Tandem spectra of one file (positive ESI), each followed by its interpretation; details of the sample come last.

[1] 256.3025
60.0813 (int. 302) C3H10N+ (C14H28 lost);
88.0761 (int. 164);
199.1455 (int. 83);
256.2994 (int. 999) C17H38N+ precursor
Interpretation: Composition C17H38N+; not identified further. Confidence 0.98. Elutes at 189 s.

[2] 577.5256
83.0847 (int. 345) C6H11+;
95.0851 (int. 526) C7H11+;
109.0994 (int. 142);
113.0578 (int. 138);
121.1011 (int. 255) C9H13+;
239.2357 (int. 370) C16H31O+;
247.2436 (int. 194);
265.2486 (int. 201);
541.4624 (int. 139);
577.5213 (int. 999) C37H69O4+ precursor
Interpretation: Ion C37H69O4+, likely [M+H-H2O]+ of C37H70O5; structure open. Confidence 0.99. Elutes at 349 s.

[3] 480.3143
62.0603 (int. 274) C2H8NO+;
95.0872 (int. 59);
121.1003 (int. 52) C9H13+;
155.0080 (int. 29);
265.2528 (int. 52) C18H33O+;
339.2888 (int. 999) C21H39O3+ (C2H8NO4P lost);
340.2921 (int. 136);
419.2574 (int. 80) C21H40O6P+ (C2H7NO lost);
462.2975 (int. 158) C23H45NO6P+ (H2O lost);
480.3088 (int. 320) C23H47NO7P+ precursor
Interpretation: [M+H]+ of LPE 18:1, C23H46NO7P (rule-based lipid annotation). The chain is known only by its carbons and double bonds. Elutes at 225 s.

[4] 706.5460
98.9834 (int. 22);
184.0730 (int. 659) C5H15NO4P+;
185.0760 (int. 36);
186.0727 (int. 13);
706.5377 (int. 999) C38H77NO8P+ precursor
Interpretation: PC 30:0, C38H76NO8P, [M+H]+; phosphatidylcholine by its class-specific fragments. Sum composition; the individual chains are not resolved. Elutes at 370 s.

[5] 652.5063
89.0597 (int. 95);
133.0863 (int. 48);
265.1670 (int. 37);
309.2795 (int. 999) C20H37O2+;
310.2789 (int. 21);
324.1573 (int. 22);
591.4395 (int. 29);
635.4736 (int. 332) C34H67O10+ (NH3 lost);
636.4688 (int. 46) C33H66NO10+ (CH4 lost);
652.4987 (int. 779) C34H70NO10+ precursor
Interpretation: Ion C34H70NO10+, likely [M+NH4]+ of C34H66O10; structure open. Confidence 0.98. Elutes at 253 s.
Chance of each structure for C34H66O10 [M+NH4]+: CCCCCCCCC=CCCCCCCCC(=O)OCCOCCOCCOCCOCCOCCOCCOCCO, p=0.46; other, p=0.54

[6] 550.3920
60.0807 (int. 97) C3H10N+;
89.0571 (int. 25);
104.1065 (int. 727) C5H14NO+;
124.9988 (int. 142) C2H6O4P+;
184.0729 (int. 999) C5H15NO4P+;
473.3036 (int. 65) C25H46O6P+ (C3H11NO lost);
532.3776 (int. 133) C28H55NO6P+ (H2O lost);
532.6092 (int. 26);
550.3866 (int. 349) C28H57NO7P+ precursor
Interpretation: lysophosphatidylcholine; LPC 20:1; C28H56NO7P; [M+H]+. Elutes at 251 s.

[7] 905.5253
119.0833 (int. 46);
129.0680 (int. 53);
233.1696 (int. 28);
283.0174 (int. 533) C6H13NaO9P+;
442.2355 (int. 26);
623.5043 (int. 42);
645.4841 (int. 323);
646.4894 (int. 39);
664.4955 (int. 36);
905.5140 (int. 999) C47H79NaO13P+ precursor
Interpretation: [M+Na]+ of PI 38:6, C47H79O13P. Confidence 0.94. Elutes at 324 s.

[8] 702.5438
71.0851 (int. 303) C5H11+;
73.0641 (int. 139) C4H9O+;
85.1011 (int. 300) C6H13+;
87.0445 (int. 168) C4H7O2+;
89.0596 (int. 999) C4H9O2+;
133.0858 (int. 586) C6H13O3+;
177.1106 (int. 127);
503.3061 (int. 113) C22H47O12+ (C13H29N lost);
685.5106 (int. 226) C35H73O12+ (NH3 lost);
702.5351 (int. 438) C35H76NO12+ precursor
Interpretation: Ion C35H76NO12+, likely [M+NH4]+ of C35H72O12; structure open. Confidence 0.91. Elutes at 198 s.
Chance of each structure for C35H72O12 [M+NH4]+: CCCCCCCCCCCCCOCCOCCOCCOCCOCCOCCOCCOCCOCCOCCOCCO, p=0.30; CC(C)CCCCCCCCCCOCCOCCOCCOCCOCCOCCOCCOCCOCCOCCOCCO, p=0.08; other, p=0.62

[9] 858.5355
184.0729 (int. 647);
207.9975 (int. 899) C3H8NNaO6P+;
283.0191 (int. 74);
651.5373 (int. 113);
673.5131 (int. 446);
674.5216 (int. 51);
771.4960 (int. 117);
772.4919 (int. 55);
776.5048 (int. 58);
858.5263 (int. 999) C46H78NNaO10P+ precursor
Interpretation: Ion C46H78NNaO10P+, likely [M+Na]+ of C46H78NO10P; structure open. Confidence 0.92. Elutes at 348 s.

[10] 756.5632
86.0944 (int. 17);
184.0732 (int. 794) C5H15NO4P+;
756.5538 (int. 999) C42H79NO8P+ precursor
Interpretation: Ion C42H79NO8P+, likely [M+H]+ of C42H78NO8P; structure open. Likely class: Glycerophospholipids. Confidence 0.95. Elutes at 370 s.

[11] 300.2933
62.0602 (int. 999) C2H8NO+;
97.1001 (int. 40);
137.1317 (int. 39);
239.2348 (int. 20);
282.0514 (int. 49);
283.2613 (int. 105) C18H35O2+ (NH3 lost);
300.2893 (int. 241) C18H38NO2+ precursor
Interpretation: N-acylethanolamine; NAE 16:0; C18H37NO2; [M+H]+. The spectrum gives chain length, not branching or attachment site. Elutes at 240 s.

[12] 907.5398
77.0390 (int. 35) C6H5+;
129.0524 (int. 33) C4H10NaO3+;
283.0188 (int. 618) C6H13NaO9P+;
625.5175 (int. 87);
647.4996 (int. 360);
648.5035 (int. 55);
665.5123 (int. 41);
773.4182 (int. 25);
850.5225 (int. 46);
907.5307 (int. 999) C47H81NaO13P+ precursor
Interpretation: Ion C47H81NaO13P+, likely [M+Na]+ of C47H81O13P; structure open. Likely class: Glycerophospholipids. Confidence 0.95. Elutes at 341 s.

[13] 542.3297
86.0973 (int. 51) C5H12N+;
104.1072 (int. 79) C5H14NO+;
184.0729 (int. 999) C5H15NO4P+;
199.1331 (int. 42) C11H19O3+;
524.3134 (int. 38);
542.3244 (int. 658) C28H49NO7P+ precursor
Interpretation: Lipid: LPC 20:5 (C28H48NO7P, [M+H]+). Double-bond position and branching are not determined. Elutes at 188 s.

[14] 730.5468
71.0740 (int. 9);
86.0952 (int. 14);
121.1003 (int. 17) C9H13+;
184.0726 (int. 403) C5H15NO4P+;
730.5380 (int. 999) C40H77NO8P+ precursor
Interpretation: PC 32:2, C40H76NO8P, [M+H]+; phosphatidylcholine by its class-specific fragments. Elutes at 359 s.

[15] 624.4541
69.0699 (int. 48) C5H9+;
87.0420 (int. 40);
141.0179 (int. 130) C6H5O4+;
165.0895 (int. 367);
320.9374 (int. 53);
341.1221 (int. 145) C16H21O8+;
431.3896 (int. 999) C29H51O2+ (C6H11NO6 lost);
432.3929 (int. 89);
563.3409 (int. 53);
624.4631 (int. 60)
Interpretation: Ion C35H62NO8+, likely [M+NH4]+ of C35H58O8; structure open. Likely class: Prenol lipids. Confidence 0.94. Elutes at 278 s.
Chance of each structure for C35H58O8 [M+NH4]+: Cc1c(C)c2c(c(C)c1OC1OC(C(=O)O)C(O)C(O)C1O)CCC(C)(CCCC(C)CCCC(C)CCCC(C)C)O2 (in silico), p=0.21; other, p=0.79

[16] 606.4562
104.1064 (int. 999) C5H14NO+;
124.9984 (int. 153);
179.1797 (int. 114) C13H23+;
181.0265 (int. 168) C5H10O5P+;
184.0744 (int. 312) C12H10NO+;
309.1109 (int. 115);
423.3835 (int. 297) C27H51O3+ (C5H14NO4P lost);
538.4617 (int. 145);
589.4357 (int. 250);
606.4495 (int. 641) C32H65NO7P+ precursor
Interpretation: Lipid: LPC 24:1 (C32H64NO7P, [M+H]+). Double-bond position and branching are not determined. Elutes at 319 s.

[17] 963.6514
62.0606 (int. 70) C2H8NO+;
341.3034 (int. 240) C21H41O3+;
342.3052 (int. 22);
421.2712 (int. 29);
464.3144 (int. 322);
482.3234 (int. 999);
483.3267 (int. 96)
Interpretation: Composition C46H97N2O14P2+; not identified further. Likely class: Glycerophospholipids. Confidence 0.95. Elutes at 256 s.

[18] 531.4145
73.0281 (int. 130) C3H5O2+;
85.1014 (int. 86) C6H13+;
97.1008 (int. 135) C7H13+;
105.0003 (int. 980) C3H5O2S+;
111.1159 (int. 133) C8H15+;
123.0096 (int. 117);
273.1881 (int. 112) C15H29O2S+;
291.1977 (int. 102) C15H31O3S+;
345.2087 (int. 347) C18H33O4S+ (C12H26O lost);
531.4080 (int. 999) C30H59O5S+ precursor
Interpretation: Ion C30H59O5S+, likely [M+H]+ of C30H58O5S; structure open. Confidence 0.97. Elutes at 354 s.
Chance of each structure for C30H58O5S [M+H]+: Didodecyl 3,3'-sulphinylbispropionate, CCCCCCCCCCCCOC(=O)CC[S+]([O-])CCC(=O)OCCCCCCCCCCCC, p=0.44; CCCCCCCCCCCCOC(=O)CCSCCC(=O)OCCCCCCC(O)CCCCC, p=0.04; CCCCCCCCCCCCOC(=O)CCSCC(O)C(=O)OCCCCCCCCCCCC, p=0.03; CCCCCCCCCCCCOC(=O)CCSCCC(=O)OCCCCCCCCCCCCO (in silico), p=0.03; other, p=0.46

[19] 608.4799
81.0701 (int. 165) C6H9+;
87.0422 (int. 103);
89.0605 (int. 69);
133.0841 (int. 165);
164.1402 (int. 68);
309.2796 (int. 999) C20H37O2+;
310.2851 (int. 146);
526.2878 (int. 82);
591.4430 (int. 332) C32H63O9+ (NH3 lost);
608.4731 (int. 842) C32H66NO9+ precursor
Interpretation: Ion C32H66NO9+, likely [M+NH4]+ of C32H62O9; structure open. Likely class: Fatty Acyls. Confidence 0.94. Elutes at 258 s.
Chance of each structure for C32H62O9 [M+NH4]+: CCCCCCCCC=CCCCCCCCC(=O)OCCOCCOCCOCCOCCOCCOCCO (in silico), p=0.16; other, p=0.84

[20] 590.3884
60.0807 (int. 49);
86.0955 (int. 54) C5H12N+;
104.1068 (int. 705) C5H14NO+;
105.1092 (int. 39);
184.0733 (int. 999) C5H15NO4P+;
185.0736 (int. 32);
258.1101 (int. 53);
319.2258 (int. 25);
572.3695 (int. 137);
590.3812 (int. 499) C30H57NO8P+ precursor
Interpretation: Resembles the [M+H]+ spectrum of LPC 18:2 (m/z 520.3398); the precursor differs by +C4H6O. Formula C30H56NO8P, [M+H]+. The scaffold is a hypothesis. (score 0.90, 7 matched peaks). Elutes at 227 s.

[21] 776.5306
124.9987 (int. 30);
184.0734 (int. 999) C5H15NO4P+;
207.0272 (int. 38);
263.2351 (int. 32);
266.9982 (int. 51);
281.0535 (int. 43);
355.0674 (int. 152);
429.0883 (int. 68);
647.5005 (int. 42);
776.5239 (int. 175) C44H75NO8P+ precursor
Interpretation: Lipid: PC 36:7 (C44H74NO8P, [M+H]+). Elutes at 329 s.

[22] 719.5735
86.0958 (int. 102) C5H12N+;
95.0893 (int. 28);
184.0737 (int. 999) C5H15NO4P+;
185.0762 (int. 83);
599.5026 (int. 70)
Interpretation: Ion C39H80N2O7P+, likely [M+H]+ of C39H79N2O7P; structure open. Confidence 0.91. Elutes at 367 s.

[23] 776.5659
86.0970 (int. 32) C5H12N+;
146.9801 (int. 50);
184.0747 (int. 593) C12H10NO+;
591.5361 (int. 20);
776.5582 (int. 999) C45H79NO7P+ precursor
Interpretation: Ion C45H79NO7P+, likely [M+H]+ of C45H78NO7P; structure open. Confidence 0.95. Elutes at 361 s.

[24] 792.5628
86.0970 (int. 17) C5H12N+;
124.9995 (int. 13);
184.0734 (int. 344) C5H15NO4P+;
185.0754 (int. 14);
792.5543 (int. 999) C45H79NO8P+ precursor
Interpretation: Ion formula probably C45H79NO8P+. Elutes at 359 s.

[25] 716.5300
67.0544 (int. 55) C5H7+;
83.0858 (int. 25);
85.1020 (int. 20);
175.1510 (int. 40);
184.0741 (int. 173);
321.2791 (int. 21);
393.2361 (int. 20);
575.5023 (int. 999) C37H67O4+ (C2H8NO4P lost);
576.5067 (int. 155)
Interpretation: phosphatidylethanolamine; PE 34:2; C39H74NO8P; [M+H]+. Only the total of carbons and double bonds is known. Elutes at 382 s.

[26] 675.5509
60.0802 (int. 28);
104.1086 (int. 37);
125.0003 (int. 26);
184.0733 (int. 999) C5H15NO4P+;
185.0773 (int. 109);
376.2499 (int. 21);
675.5436 (int. 625) C37H76N2O6P+ precursor
Interpretation: sphingomyelin; SM 32:1;O2; C37H75N2O6P; [M+H]+. Sum composition; the individual chains are not resolved. Elutes at 350 s.

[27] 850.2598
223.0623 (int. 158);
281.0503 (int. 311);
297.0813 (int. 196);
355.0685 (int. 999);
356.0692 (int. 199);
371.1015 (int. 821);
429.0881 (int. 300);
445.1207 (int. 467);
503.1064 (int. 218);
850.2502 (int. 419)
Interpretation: Unknown. Elutes at 341 s.

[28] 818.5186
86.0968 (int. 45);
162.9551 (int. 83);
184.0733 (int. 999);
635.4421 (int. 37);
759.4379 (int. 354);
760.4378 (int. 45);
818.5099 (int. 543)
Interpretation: No annotation. Elutes at 361 s.

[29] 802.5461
86.0972 (int. 32) C5H12N+;
133.0846 (int. 91);
155.0098 (int. 52);
184.0727 (int. 281);
619.4753 (int. 125) C41H63O4+ (C3H15NNaO4P lost);
742.3571 (int. 65);
743.4609 (int. 572) C41H69NaO8P+ (C3H9N lost);
744.4619 (int. 59);
793.4699 (int. 39);
802.5352 (int. 999) C44H78NNaO8P+ precursor
Interpretation: Ion C44H78NNaO8P+, likely [M+Na]+ of C44H78NO8P; structure open. Likely class: Glycerophospholipids. Confidence 0.92. Elutes at 358 s.

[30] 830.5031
67.0525 (int. 142);
120.9664 (int. 143);
184.0730 (int. 560);
207.1130 (int. 218);
207.9983 (int. 589) C3H8NNaO6P+;
221.9263 (int. 165);
311.2960 (int. 188) C20H39O2+;
367.2847 (int. 111) C22H39O4+;
645.4783 (int. 215);
830.4923 (int. 999) C44H74NNaO10P+ precursor
Interpretation: Composition C44H74NNaO10P+; not identified further. Confidence 0.97. Elutes at 333 s.

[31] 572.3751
86.0977 (int. 22);
95.0853 (int. 29) C7H11+;
104.1071 (int. 240) C5H14NO+;
133.0821 (int. 27);
146.9815 (int. 21) C2H5NaO4P+;
409.1819 (int. 29);
513.2950 (int. 281) C25H47NaO7P+ (C3H9N lost);
514.2960 (int. 24);
555.4131 (int. 32);
572.3694 (int. 999) C28H56NNaO7P+ precursor
Interpretation: Ion C28H56NNaO7P+, likely [M+Na]+ of C28H56NO7P; structure open. Likely class: Glycerophospholipids. Confidence 0.96. Elutes at 255 s.

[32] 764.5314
623.5044 (int. 999) C41H67O4+ (C2H8NO4P lost);
624.5077 (int. 130);
764.5236 (int. 391) C43H75NO8P+ precursor
Interpretation: Composition C43H75NO8P+; not identified further. Likely class: Glycerophospholipids. Confidence 0.98. Elutes at 375 s.

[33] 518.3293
86.0963 (int. 177) C5H12N+;
104.1071 (int. 585) C5H14NO+;
117.0909 (int. 40);
124.9992 (int. 74) C2H6O4P+;
133.0853 (int. 35);
133.1009 (int. 29);
184.0727 (int. 999) C5H15NO4P+;
185.0765 (int. 31);
500.3151 (int. 45) C26H47NO6P+ (H2O lost);
518.3237 (int. 137) C26H49NO7P+ precursor
Interpretation: [M+H]+ of LPC 18:3, C26H48NO7P (rule-based lipid annotation). Double-bond position and branching are not determined. Elutes at 190 s.

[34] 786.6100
86.0960 (int. 20) C5H12N+;
184.0728 (int. 382) C5H15NO4P+;
786.5999 (int. 999) C44H85NO8P+ precursor
Interpretation: Composition C44H85NO8P+; not identified further. Likely class: Glycerophospholipids. Confidence 0.95. Elutes at 402 s.

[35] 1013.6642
104.1068 (int. 419) C5H14NO+;
459.2505 (int. 117);
518.3220 (int. 999);
519.3242 (int. 187);
843.5797 (int. 31);
1013.6542 (int. 980) C48H100N2NaO14P2+ precursor
Interpretation: Composition C48H100N2NaO14P2+; not identified further. Likely class: Glycerophospholipids. Confidence 0.99. Elutes at 216 s.

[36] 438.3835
71.0860 (int. 215) C5H11+;
83.0857 (int. 56) C6H11+;
89.0593 (int. 560);
113.1343 (int. 59);
133.0856 (int. 418);
178.1142 (int. 121);
239.1477 (int. 752) C10H23O6+ (C13H29N lost);
315.2905 (int. 65);
421.3513 (int. 999) C23H49O6+ (NH3 lost);
422.3543 (int. 56)
Interpretation: Ion C23H52NO6+, likely [M+NH4]+ of C23H48O6; structure open. Confidence 0.96. Elutes at 214 s.
Chance of each structure for C23H48O6 [M+NH4]+: 2-[2-[2-[2-(2-tridecoxyethoxy)ethoxy]ethoxy]ethoxy]ethanol, CCCCCCCCCCCCCOCCOCCOCCOCCOCCO, p=0.30; other, p=0.70

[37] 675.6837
69.0700 (int. 32);
81.0688 (int. 38);
83.0858 (int. 82) C6H11+;
95.0859 (int. 42) C7H11+;
97.1015 (int. 66) C7H13+;
303.3035 (int. 119) C22H39+;
321.3154 (int. 214) C22H41O+;
322.3175 (int. 25);
338.3420 (int. 999) C22H44NO+;
339.3459 (int. 92)
Interpretation: Composition C44H87N2O2+; not identified further. Confidence 0.99. Elutes at 318 s.

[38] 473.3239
112.1209 (int. 73);
188.0666 (int. 32);
222.9675 (int. 52);
249.0648 (int. 134);
305.1292 (int. 424) C17H22O3P+ (C12H24 lost);
306.1285 (int. 43);
361.1907 (int. 999) C21H30O3P+ (C8H16 lost);
362.1949 (int. 118);
417.2560 (int. 231) C25H38O3P+ (C4H8 lost)
Interpretation: Ion C29H46O3P+, likely [M+H]+ of C29H45O3P; structure open. Likely class: Benzene and substituted derivatives. Confidence 0.93. Elutes at 307 s.
Chance of each structure for C29H45O3P [M+H]+: CC(C)(C)c1ccc(OP(C)(=O)Oc2ccc(C(C)(C)C)cc2C(C)(C)C)c(C(C)(C)C)c1, p=0.25; bis(2,4-ditert-butylphenyl) methyl phosphite, COP(Oc1ccc(C(C)(C)C)cc1C(C)(C)C)Oc1ccc(C(C)(C)C)cc1C(C)(C)C, p=0.14; Cc1cc(C(C)(C)C)c(OP(O)Oc2ccc(C(C)(C)C)cc2C(C)(C)C)c(C(C)(C)C)c1, p=0.11; other, p=0.50

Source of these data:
Instrument: 6560 Q-TOF LC/MS
Study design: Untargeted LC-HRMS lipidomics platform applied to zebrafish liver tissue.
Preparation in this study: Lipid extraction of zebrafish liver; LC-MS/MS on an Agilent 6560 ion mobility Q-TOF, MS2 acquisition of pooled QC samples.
Run type: pooled QC
Study: Lipidomics of zebrafish liver tissues
Keywords: lipidomics
